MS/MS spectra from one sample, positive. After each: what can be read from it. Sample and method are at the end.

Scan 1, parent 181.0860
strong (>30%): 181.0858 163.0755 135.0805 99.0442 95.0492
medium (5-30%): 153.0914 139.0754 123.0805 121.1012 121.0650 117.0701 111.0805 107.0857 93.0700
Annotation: Ion formula C10H13O3+; adduct and structure open. May be an in-source fragment. Observed at 121 s.
Peak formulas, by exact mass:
m/z 181.0858 precursor
m/z 163.0755 C10H11O2+
m/z 153.0914 C9H13O2+
m/z 139.0754 C8H11O2+
m/z 135.0805 C9H11O+
m/z 123.0805 C8H11O+
m/z 121.0650 C8H9O+
m/z 117.0701 C9H9+
m/z 111.0805 C7H11O+
m/z 107.0857 C8H11+
m/z 99.0442 C5H7O2+
m/z 95.0492 C6H7O+
m/z 93.0700 C7H9+

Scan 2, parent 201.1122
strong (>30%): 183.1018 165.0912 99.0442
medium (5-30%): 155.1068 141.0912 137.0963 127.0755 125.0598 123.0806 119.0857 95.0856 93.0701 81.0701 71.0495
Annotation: C10H17O4+; most likely C10H16O4 as [M+H]+. No structure assigned. Observed at 88 s.
Candidates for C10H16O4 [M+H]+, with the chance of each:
6,9-dioxo-decanoic acid, CC(=O)CCC(=O)CCCCC(=O)O 31%
not listed 69%
Peak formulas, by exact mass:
m/z 183.1018 C10H15O3+
m/z 165.0912 C10H13O2+
m/z 155.1068 C9H15O2+
m/z 141.0912 C8H13O2+
m/z 137.0963 C9H13O+
m/z 127.0755 C7H11O2+
m/z 125.0598 C7H9O2+
m/z 123.0806 C8H11O+
m/z 119.0857 C9H11+
m/z 99.0442 C5H7O2+
m/z 95.0856 C7H11+
m/z 93.0701 C7H9+
m/z 81.0701 C6H9+
m/z 71.0495 C4H7O+

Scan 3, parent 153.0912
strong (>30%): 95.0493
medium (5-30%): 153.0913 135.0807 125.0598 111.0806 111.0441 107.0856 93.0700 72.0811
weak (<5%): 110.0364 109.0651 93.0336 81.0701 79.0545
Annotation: Ion formula C9H13O2+; adduct and structure open. Observed at 113 s.
Peak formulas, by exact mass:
m/z 153.0913 precursor
m/z 135.0807 C9H11O+
m/z 125.0598 C7H9O2+
m/z 111.0806 C7H11O+
m/z 111.0441 C6H7O2+
m/z 107.0856 C8H11+
m/z 95.0493 C6H7O+
m/z 93.0700 C7H9+
m/z 81.0701 C6H9+

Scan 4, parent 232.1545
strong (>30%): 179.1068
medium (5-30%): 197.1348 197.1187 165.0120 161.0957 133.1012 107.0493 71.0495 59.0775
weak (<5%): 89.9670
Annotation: C11H22NO4+; most likely C11H18O4 as [M+NH4]+. No structure assigned. Observed at 95 s.
Peak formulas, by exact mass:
m/z 179.1068 C11H15O2+
m/z 161.0957 C11H13O+
m/z 133.1012 C10H13+
m/z 107.0493 C7H7O+
m/z 71.0495 C4H7O+

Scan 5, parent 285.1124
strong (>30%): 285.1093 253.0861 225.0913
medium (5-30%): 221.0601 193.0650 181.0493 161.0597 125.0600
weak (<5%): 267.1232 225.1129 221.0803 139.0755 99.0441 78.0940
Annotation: Ion formula C17H17O4+; adduct and structure open. Observed at 117 s.
Peak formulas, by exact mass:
m/z 285.1093 precursor
m/z 253.0861 C16H13O3+
m/z 225.0913 C15H13O2+
m/z 221.0803 C12H13O4+
m/z 221.0601 C15H9O2+
m/z 193.0650 C14H9O+
m/z 181.0493 C9H9O4+
m/z 161.0597 C10H9O2+
m/z 139.0755 C8H11O2+
m/z 125.0600 C7H9O2+
m/z 99.0441 C5H7O2+

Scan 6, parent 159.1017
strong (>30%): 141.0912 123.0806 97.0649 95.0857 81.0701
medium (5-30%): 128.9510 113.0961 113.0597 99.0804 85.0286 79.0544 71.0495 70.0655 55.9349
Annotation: C8H15O3+ fits the precursor and fragments; [M+H]+ of C8H14O3. Structure not assigned. Observed at 81 s.
Peak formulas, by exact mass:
m/z 141.0912 C8H13O2+
m/z 123.0806 C8H11O+
m/z 113.0961 C7H13O+
m/z 113.0597 C6H9O2+
m/z 99.0804 C6H11O+
m/z 97.0649 C6H9O+
m/z 95.0857 C7H11+
m/z 85.0286 C4H5O2+
m/z 81.0701 C6H9+
m/z 79.0544 C6H7+
m/z 71.0495 C4H7O+

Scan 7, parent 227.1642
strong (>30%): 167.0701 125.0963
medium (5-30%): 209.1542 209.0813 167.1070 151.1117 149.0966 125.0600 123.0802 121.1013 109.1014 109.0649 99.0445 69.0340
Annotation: C13H23O3+; most likely C13H22O3 as [M+H]+. No structure assigned. Observed at 94 s.
Peak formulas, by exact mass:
m/z 209.1542 C13H21O2+
m/z 167.1070 C10H15O2+
m/z 151.1117 C10H15O+
m/z 149.0966 C10H13O+
m/z 125.0963 C8H13O+
m/z 125.0600 C7H9O2+
m/z 123.0802 C8H11O+
m/z 121.1013 C9H13+
m/z 109.1014 C8H13+
m/z 109.0649 C7H9O+
m/z 99.0445 C5H7O2+
m/z 69.0340 C4H5O+

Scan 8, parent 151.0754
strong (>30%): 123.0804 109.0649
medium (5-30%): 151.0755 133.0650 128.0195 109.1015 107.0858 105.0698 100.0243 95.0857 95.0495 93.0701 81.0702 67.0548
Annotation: Ion formula C9H11O2+; adduct and structure open. Observed at 97 s.
Peak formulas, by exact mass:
m/z 151.0755 precursor
m/z 133.0650 C9H9O+
m/z 123.0804 C8H11O+
m/z 109.0649 C7H9O+
m/z 107.0858 C8H11+
m/z 105.0698 C8H9+
m/z 95.0857 C7H11+
m/z 95.0495 C6H7O+
m/z 93.0701 C7H9+
m/z 81.0702 C6H9+
m/z 67.0548 C5H7+

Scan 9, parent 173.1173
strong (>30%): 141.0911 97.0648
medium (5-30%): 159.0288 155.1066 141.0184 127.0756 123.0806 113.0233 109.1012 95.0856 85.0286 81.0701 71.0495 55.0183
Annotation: Ion formula C9H17O3+; adduct and structure open. Observed at 123 s.
Peak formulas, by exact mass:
m/z 155.1066 C9H15O2+
m/z 141.0911 C8H13O2+
m/z 127.0756 C7H11O2+
m/z 123.0806 C8H11O+
m/z 109.1012 C8H13+
m/z 97.0648 C6H9O+
m/z 95.0856 C7H11+
m/z 85.0286 C4H5O2+
m/z 81.0701 C6H9+
m/z 71.0495 C4H7O+
m/z 55.0183 C3H3O+

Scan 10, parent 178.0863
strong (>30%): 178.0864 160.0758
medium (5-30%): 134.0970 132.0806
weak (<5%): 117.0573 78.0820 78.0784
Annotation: C10H12NO2+; most likely C10H11NO2 as [M+H]+. No structure assigned. Observed at 98 s.
Candidates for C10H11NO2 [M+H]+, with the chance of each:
CN1CC23CC1C=CC2=CC(=O)O3 6%
3-(methylaminomethyl)-3H-2-benzofuran-1-one, CNCC1OC(=O)c2ccccc21 6%
not listed 88%
Peak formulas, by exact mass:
m/z 178.0864 precursor
m/z 160.0758 C10H10NO+
m/z 134.0970 C9H12N+
m/z 132.0806 C9H10N+

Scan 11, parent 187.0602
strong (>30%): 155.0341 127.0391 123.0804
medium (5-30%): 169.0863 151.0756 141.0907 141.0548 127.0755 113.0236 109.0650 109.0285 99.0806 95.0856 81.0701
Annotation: C8H11O5+; most likely C8H10O5 as [M+H]+. No structure assigned. Observed at 95 s.
Candidates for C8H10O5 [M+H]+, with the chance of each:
methyl 2-(3-methoxy-5-oxo-2H-furan-2-yl)acetate, COC(=O)CC1OC(=O)C=C1OC 18%
not listed 82%
Peak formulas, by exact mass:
m/z 155.0341 C7H7O4+
m/z 141.0548 C7H9O3+
m/z 127.0391 C6H7O3+
m/z 113.0236 C5H5O3+
m/z 109.0650 C7H9O+
m/z 109.0285 C6H5O2+
m/z 99.0806 C6H11O+
m/z 81.0701 C6H9+

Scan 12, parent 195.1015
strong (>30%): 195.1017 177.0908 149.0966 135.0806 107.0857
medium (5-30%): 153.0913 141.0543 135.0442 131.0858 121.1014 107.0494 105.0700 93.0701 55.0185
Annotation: Ion formula C11H15O3+; adduct and structure open. Observed at 72 s.
Peak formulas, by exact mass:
m/z 195.1017 precursor
m/z 177.0908 C11H13O2+
m/z 153.0913 C9H13O2+
m/z 149.0966 C10H13O+
m/z 141.0543 C7H9O3+
m/z 135.0806 C9H11O+
m/z 135.0442 C8H7O2+
m/z 131.0858 C10H11+
m/z 121.1014 C9H13+
m/z 107.0857 C8H11+
m/z 107.0494 C7H7O+
m/z 105.0700 C8H9+
m/z 93.0701 C7H9+
m/z 55.0185 C3H3O+

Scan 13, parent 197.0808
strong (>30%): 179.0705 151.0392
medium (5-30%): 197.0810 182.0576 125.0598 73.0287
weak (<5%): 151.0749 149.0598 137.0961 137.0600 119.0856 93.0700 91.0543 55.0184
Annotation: Ion formula C10H13O4+; adduct and structure open. Class: Organooxygen compounds. Observed at 122 s.
Peak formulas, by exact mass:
m/z 197.0810 precursor
m/z 179.0705 C10H11O3+
m/z 151.0749 C9H11O2+
m/z 151.0392 C8H7O3+
m/z 125.0598 C7H9O2+
m/z 93.0700 C7H9+
m/z 73.0287 C3H5O2+

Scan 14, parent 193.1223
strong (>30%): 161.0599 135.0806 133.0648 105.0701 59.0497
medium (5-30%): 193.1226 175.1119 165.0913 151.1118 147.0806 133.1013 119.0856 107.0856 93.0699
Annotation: Ion formula C12H17O2+; adduct and structure open. Observed at 118 s.
Peak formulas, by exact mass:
m/z 193.1226 precursor
m/z 175.1119 C12H15O+
m/z 165.0913 C10H13O2+
m/z 151.1118 C10H15O+
m/z 147.0806 C10H11O+
m/z 135.0806 C9H11O+
m/z 133.1013 C10H13+
m/z 133.0648 C9H9O+
m/z 119.0856 C9H11+
m/z 107.0856 C8H11+
m/z 105.0701 C8H9+
m/z 93.0699 C7H9+
m/z 59.0497 C3H7O+

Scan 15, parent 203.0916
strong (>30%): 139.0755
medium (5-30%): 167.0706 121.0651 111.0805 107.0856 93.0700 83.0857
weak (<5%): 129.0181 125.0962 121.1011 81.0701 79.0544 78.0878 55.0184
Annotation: C9H15O5+; most likely C9H14O5 as [M+H]+. No structure assigned. Observed at 111 s.
Peak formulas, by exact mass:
m/z 167.0706 C9H11O3+
m/z 139.0755 C8H11O2+
m/z 129.0181 C5H5O4+
m/z 125.0962 C8H13O+
m/z 121.0651 C8H9O+
m/z 111.0805 C7H11O+
m/z 107.0856 C8H11+
m/z 93.0700 C7H9+
m/z 83.0857 C6H11+

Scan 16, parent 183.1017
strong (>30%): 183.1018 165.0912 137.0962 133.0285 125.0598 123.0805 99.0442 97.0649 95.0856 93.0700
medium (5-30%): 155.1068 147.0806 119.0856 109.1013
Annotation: Ion formula C10H15O3+; adduct and structure open. Observed at 87 s.
Peak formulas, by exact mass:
m/z 183.1018 precursor
m/z 165.0912 C10H13O2+
m/z 155.1068 C9H15O2+
m/z 147.0806 C10H11O+
m/z 137.0962 C9H13O+
m/z 125.0598 C7H9O2+
m/z 123.0805 C8H11O+
m/z 119.0856 C9H11+
m/z 109.1013 C8H13+
m/z 99.0442 C5H7O2+
m/z 97.0649 C6H9O+
m/z 95.0856 C7H11+
m/z 93.0700 C7H9+

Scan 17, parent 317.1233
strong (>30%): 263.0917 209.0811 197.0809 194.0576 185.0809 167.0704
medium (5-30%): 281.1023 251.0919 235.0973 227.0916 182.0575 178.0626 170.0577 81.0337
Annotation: C14H21O8+; most likely C14H20O8 as [M+H]+. No structure assigned. Observed at 125 s.
Peak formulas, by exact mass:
m/z 281.1023 C14H17O6+
m/z 263.0917 C14H15O5+
m/z 251.0919 C13H15O5+
m/z 235.0973 C13H15O4+
m/z 227.0916 C11H15O5+
m/z 209.0811 C11H13O4+
m/z 197.0809 C10H13O4+
m/z 194.0576 C10H10O4+•
m/z 185.0809 C9H13O4+
m/z 182.0575 C9H10O4+•
m/z 178.0626 C10H10O3+•
m/z 170.0577 C8H10O4+•
m/z 167.0704 C9H11O3+
m/z 81.0337 C5H5O+

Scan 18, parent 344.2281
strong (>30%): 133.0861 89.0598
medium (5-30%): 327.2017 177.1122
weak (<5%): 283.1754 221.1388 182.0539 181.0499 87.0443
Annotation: [M+NH4]+ of C14H30O8: heptaethylene glycol, OCCOCCOCCOCCOCCOCCOCCO. Observed at 123 s.
Candidates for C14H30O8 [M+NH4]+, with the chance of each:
heptaethylene glycol, OCCOCCOCCOCCOCCOCCOCCO 96%
not listed 4%
Peak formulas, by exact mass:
m/z 327.2017 C14H31O8+
m/z 177.1122 C8H17O4+ (*CCOCCOCCOCCO)
m/z 133.0861 C6H13O3+ (*CCOCCOCCO)
m/z 89.0598 C4H9O2+ (*CCOCCO)

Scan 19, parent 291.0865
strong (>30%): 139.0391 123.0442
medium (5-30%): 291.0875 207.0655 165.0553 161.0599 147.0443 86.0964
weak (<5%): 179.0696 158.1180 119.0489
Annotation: Putatively epicatechin (C15H14O6, [M+H]+): Oc1cc(O)c2c(c1)OC(c1ccc(O)c(O)c1)C(O)C2 Alternative with the same formula: 3`,4,4`,5,7-Pentahydroxyflavan (Oc1cc(O)c2c(c1)OC(c1ccc(O)c(O)c1)CC2O). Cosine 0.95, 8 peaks. Observed at 109 s.
Peak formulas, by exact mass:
m/z 291.0875 precursor
m/z 207.0655 C11H11O4+
m/z 179.0696 C10H11O3+
m/z 165.0553 C9H9O3+
m/z 161.0599 C10H9O2+
m/z 147.0443 C9H7O2+
m/z 139.0391 C7H7O3+
m/z 123.0442 C7H7O2+
m/z 119.0489 C8H7O+

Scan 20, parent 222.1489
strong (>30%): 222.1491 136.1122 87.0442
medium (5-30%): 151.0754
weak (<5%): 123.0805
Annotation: Ion formula C13H20NO2+; adduct and structure open. Observed at 122 s.
Peak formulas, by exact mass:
m/z 222.1491 precursor
m/z 151.0754 C9H11O2+
m/z 136.1122 C9H14N+
m/z 123.0805 C8H11O+
m/z 87.0442 C4H7O2+

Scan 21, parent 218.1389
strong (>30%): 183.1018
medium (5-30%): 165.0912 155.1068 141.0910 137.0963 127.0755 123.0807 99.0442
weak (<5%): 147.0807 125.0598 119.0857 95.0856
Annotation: C10H20NO4+; most likely C10H16O4 as [M+NH4]+. No structure assigned. Observed at 89 s.
Candidates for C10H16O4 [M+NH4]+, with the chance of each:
6,9-dioxo-decanoic acid, CC(=O)CCC(=O)CCCCC(=O)O 22%
not listed 78%
Peak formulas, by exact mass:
m/z 183.1018 C10H15O3+
m/z 165.0912 C10H13O2+
m/z 155.1068 C9H15O2+
m/z 141.0910 C8H13O2+
m/z 137.0963 C9H13O+
m/z 127.0755 C7H11O2+
m/z 125.0598 C7H9O2+
m/z 123.0807 C8H11O+
m/z 99.0442 C5H7O2+

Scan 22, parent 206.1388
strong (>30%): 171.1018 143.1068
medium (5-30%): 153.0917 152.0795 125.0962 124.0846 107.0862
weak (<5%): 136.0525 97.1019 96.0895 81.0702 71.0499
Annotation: C9H20NO4+; most likely C9H16O4 as [M+NH4]+. No structure assigned. Observed at 122 s.
Candidates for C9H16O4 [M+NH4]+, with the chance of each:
2-hydroxy-7-methyl-6-oxooctanoic acid, CC(C)C(=O)CCCC(O)C(=O)O 5%
2-propan-2-ylhexanedioic acid, CC(C)C(CCCC(=O)O)C(=O)O 5%
Azelaic acid, O=C(O)CCCCCCCC(=O)O 4%
2-hydroxy-3-methyl-3-(oxolan-2-yl)butanoic acid, CC(C)(C1CCCO1)C(O)C(=O)O 3%
2-hydroxy-5-methyl-2-(2-oxoethyl)hexanoic acid, CC(C)CCC(O)(CC=O)C(=O)O 3%
not listed 80%
Peak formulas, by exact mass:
m/z 171.1018 C9H15O3+
m/z 153.0917 C9H13O2+
m/z 143.1068 C8H15O2+
m/z 125.0962 C8H13O+
m/z 107.0862 C8H11+
m/z 97.1019 C7H13+

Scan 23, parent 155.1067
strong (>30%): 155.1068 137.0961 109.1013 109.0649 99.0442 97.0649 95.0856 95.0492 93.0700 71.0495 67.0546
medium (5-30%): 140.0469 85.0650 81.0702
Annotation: Ion formula C9H15O2+; adduct and structure open. Observed at 84 s.
Peak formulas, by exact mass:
m/z 155.1068 precursor
m/z 137.0961 C9H13O+
m/z 109.1013 C8H13+
m/z 109.0649 C7H9O+
m/z 99.0442 C5H7O2+
m/z 97.0649 C6H9O+
m/z 95.0856 C7H11+
m/z 95.0492 C6H7O+
m/z 93.0700 C7H9+
m/z 85.0650 C5H9O+
m/z 81.0702 C6H9+
m/z 71.0495 C4H7O+
m/z 67.0546 C5H7+

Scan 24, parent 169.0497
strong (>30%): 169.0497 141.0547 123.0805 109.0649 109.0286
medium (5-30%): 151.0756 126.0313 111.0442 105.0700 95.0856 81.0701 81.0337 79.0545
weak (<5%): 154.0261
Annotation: C8H9O4+; most likely C8H8O4 as [M+H]+. No structure assigned. Observed at 93 s.
Candidates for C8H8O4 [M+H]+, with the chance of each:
2,6-Dimethoxyquinone, COC1=CC(=O)C=C(OC)C1=O 18%
2,5-Dimethoxy-1,4-benzoquinone, COC1=CC(=O)C(OC)=CC1=O 14%
4,5-dimethoxycyclohexa-3,5-diene-1,2-dione, COC1=CC(=O)C(=O)C=C1OC 5%
3,5-dimethoxycyclohexa-3,5-diene-1,2-dione, COC1=CC(=O)C(=O)C(OC)=C1 4%
not listed 59%
Peak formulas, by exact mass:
m/z 169.0497 precursor
m/z 141.0547 C7H9O3+
m/z 126.0313 C6H6O3+•
m/z 111.0442 C6H7O2+
m/z 109.0286 C6H5O2+
m/z 81.0701 C6H9+
m/z 81.0337 C5H5O+
m/z 79.0545 C6H7+

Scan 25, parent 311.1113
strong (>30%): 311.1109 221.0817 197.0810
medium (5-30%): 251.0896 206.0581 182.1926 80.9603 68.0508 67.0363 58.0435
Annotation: Unassigned. Observed at 115 s.

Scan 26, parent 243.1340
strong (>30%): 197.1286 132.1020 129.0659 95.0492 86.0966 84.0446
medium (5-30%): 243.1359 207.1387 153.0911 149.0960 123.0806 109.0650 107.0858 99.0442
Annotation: C11H19N2O4+; most likely C11H18N2O4 as [M+H]+. No structure assigned. Class: Carboxylic acids and derivatives. Observed at 124 s.
Candidates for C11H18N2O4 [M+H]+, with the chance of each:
Pyroglutamylleucine, CC(C)CC(NC(=O)C1CCC(=O)N1)C(=O)O 13%
CC(C)CC1NC(=O)C(CCC(=O)O)NC1=O 3%
not listed 84%
Peak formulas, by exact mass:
m/z 243.1359 precursor
m/z 197.1286 C10H17N2O2+
m/z 153.0911 C9H13O2+
m/z 149.0960 C10H13O+
m/z 132.1020 C6H14NO2+
m/z 129.0659 C5H9N2O2+
m/z 123.0806 C8H11O+
m/z 109.0650 C7H9O+
m/z 107.0858 C8H11+
m/z 99.0442 C5H7O2+
m/z 95.0492 C6H7O+
m/z 86.0966 C5H12N+
m/z 84.0446 C4H6NO+

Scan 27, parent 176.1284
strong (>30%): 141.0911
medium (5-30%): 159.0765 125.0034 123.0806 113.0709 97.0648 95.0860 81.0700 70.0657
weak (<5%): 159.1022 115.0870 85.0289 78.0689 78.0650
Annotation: C8H18NO3+; most likely C8H14O3 as [M+NH4]+. No structure assigned. Observed at 71 s.
Peak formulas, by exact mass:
m/z 141.0911 C8H13O2+
m/z 123.0806 C8H11O+
m/z 97.0648 C6H9O+
m/z 95.0860 C7H11+
m/z 85.0289 C4H5O2+
m/z 81.0700 C6H9+

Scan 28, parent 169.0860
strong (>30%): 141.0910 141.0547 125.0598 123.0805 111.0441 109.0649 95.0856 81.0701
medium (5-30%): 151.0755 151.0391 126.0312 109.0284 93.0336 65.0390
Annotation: Ion formula C9H13O3+; adduct and structure open. Observed at 119 s.
Peak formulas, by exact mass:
m/z 151.0755 C9H11O2+
m/z 141.0910 C8H13O2+
m/z 141.0547 C7H9O3+
m/z 126.0312 C6H6O3+•
m/z 125.0598 C7H9O2+
m/z 123.0805 C8H11O+
m/z 111.0441 C6H7O2+
m/z 109.0649 C7H9O+
m/z 109.0284 C6H5O2+
m/z 95.0856 C7H11+
m/z 93.0336 C6H5O+
m/z 81.0701 C6H9+
m/z 65.0390 C5H5+

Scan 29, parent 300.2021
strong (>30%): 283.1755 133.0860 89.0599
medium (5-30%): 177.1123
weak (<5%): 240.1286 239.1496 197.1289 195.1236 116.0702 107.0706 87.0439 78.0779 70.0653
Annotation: [M+NH4]+ of C12H26O7: Hexaethylene glycol, OCCOCCOCCOCCOCCOCCO. Class: Organooxygen compounds. Observed at 85 s.
Candidates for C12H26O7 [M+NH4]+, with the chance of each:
Hexaethylene glycol, OCCOCCOCCOCCOCCOCCO 94%
not listed 6%
Peak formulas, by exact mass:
m/z 283.1755 C12H27O7+
m/z 133.0860 C6H13O3+ (*CCOCCOCCO)
m/z 89.0599 C4H9O2+ (*CCOCCO)

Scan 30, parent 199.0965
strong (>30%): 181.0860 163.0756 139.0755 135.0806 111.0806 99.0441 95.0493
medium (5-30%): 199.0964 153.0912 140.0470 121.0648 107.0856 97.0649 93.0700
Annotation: Ion formula C10H15O4+; adduct and structure open. Observed at 110 s.
Peak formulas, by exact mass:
m/z 199.0964 precursor
m/z 181.0860 C10H13O3+
m/z 163.0756 C10H11O2+
m/z 153.0912 C9H13O2+
m/z 140.0470 C7H8O3+•
m/z 139.0755 C8H11O2+
m/z 135.0806 C9H11O+
m/z 121.0648 C8H9O+
m/z 111.0806 C7H11O+
m/z 107.0856 C8H11+
m/z 99.0441 C5H7O2+
m/z 97.0649 C6H9O+
m/z 95.0493 C6H7O+
m/z 93.0700 C7H9+

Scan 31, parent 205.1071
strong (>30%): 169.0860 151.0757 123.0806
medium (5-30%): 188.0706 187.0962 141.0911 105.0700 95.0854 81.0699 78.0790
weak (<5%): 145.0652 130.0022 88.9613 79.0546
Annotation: C9H17O5+; most likely C9H16O5 as [M+H]+. No structure assigned. Observed at 88 s.
Peak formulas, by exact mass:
m/z 187.0962 C9H15O4+
m/z 169.0860 C9H13O3+
m/z 151.0757 C9H11O2+
m/z 141.0911 C8H13O2+
m/z 123.0806 C8H11O+
m/z 105.0700 C8H9+
m/z 95.0854 C7H11+
m/z 81.0699 C6H9+

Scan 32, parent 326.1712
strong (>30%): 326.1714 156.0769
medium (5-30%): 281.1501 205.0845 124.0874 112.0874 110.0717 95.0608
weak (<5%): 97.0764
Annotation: C15H24N3O5+; most likely C15H23N3O5 as [M+H]+. No structure assigned. Class: Carboxylic acids and derivatives. Observed at 74 s.
Candidates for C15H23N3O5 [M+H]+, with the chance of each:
O=C(O)CCCCCCCC(=O)NC(Cc1cnc[nH]1)C(=O)O (in silico) 18%
not listed 82%
Peak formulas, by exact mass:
m/z 326.1714 precursor
m/z 281.1501 C14H21N2O4+
m/z 205.0845 C10H11N3O2+•
m/z 156.0769 C6H10N3O2+
m/z 124.0874 C6H10N3+
m/z 112.0874 C5H10N3+
m/z 110.0717 C5H8N3+
m/z 97.0764 C5H9N2+
m/z 95.0608 C5H7N2+

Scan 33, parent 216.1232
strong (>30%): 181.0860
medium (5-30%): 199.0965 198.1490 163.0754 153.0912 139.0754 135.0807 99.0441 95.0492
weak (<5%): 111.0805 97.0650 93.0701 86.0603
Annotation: Ion formula C10H18NO4+; adduct and structure open. Observed at 124 s.
Peak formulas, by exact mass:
m/z 199.0965 C10H15O4+
m/z 181.0860 C10H13O3+
m/z 163.0754 C10H11O2+
m/z 153.0912 C9H13O2+
m/z 139.0754 C8H11O2+
m/z 135.0807 C9H11O+
m/z 111.0805 C7H11O+
m/z 99.0441 C5H7O2+
m/z 95.0492 C6H7O+

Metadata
Sample origin: Homo sapiens
MS platform: Q Exactive
Study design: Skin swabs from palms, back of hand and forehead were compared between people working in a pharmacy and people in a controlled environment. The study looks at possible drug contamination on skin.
Material: skin swab
Data set: Pharm vs Control Skin study
Tags: Skin, Metabolomics, Drugs
